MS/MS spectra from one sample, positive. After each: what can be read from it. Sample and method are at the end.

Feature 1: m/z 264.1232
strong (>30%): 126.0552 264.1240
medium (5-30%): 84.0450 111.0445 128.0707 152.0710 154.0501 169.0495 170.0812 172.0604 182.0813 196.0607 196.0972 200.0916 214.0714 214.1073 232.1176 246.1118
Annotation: The ion is C14H18NO4+. Eluted at 117 s.

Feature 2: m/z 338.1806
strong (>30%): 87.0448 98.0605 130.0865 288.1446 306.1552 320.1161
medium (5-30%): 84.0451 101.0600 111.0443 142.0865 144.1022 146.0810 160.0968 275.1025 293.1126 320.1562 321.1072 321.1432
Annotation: Ion C14H28NO8+, likely [M+H]+ of C14H27NO8; structure open. Class: Organooxygen compounds. Eluted at 118 s.

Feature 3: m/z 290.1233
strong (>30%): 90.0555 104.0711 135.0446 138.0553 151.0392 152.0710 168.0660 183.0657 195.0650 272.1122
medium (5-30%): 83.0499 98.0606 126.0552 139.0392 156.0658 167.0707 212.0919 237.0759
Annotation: The ion is C12H20NO7+. Eluted at 120 s.

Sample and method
Source given for the study: environmental samples
Mass spectrometer: Q Exactive
Preparation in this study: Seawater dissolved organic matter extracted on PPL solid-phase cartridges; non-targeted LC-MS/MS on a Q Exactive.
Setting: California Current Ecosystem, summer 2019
Extract: PPL solid-phase extraction
Material: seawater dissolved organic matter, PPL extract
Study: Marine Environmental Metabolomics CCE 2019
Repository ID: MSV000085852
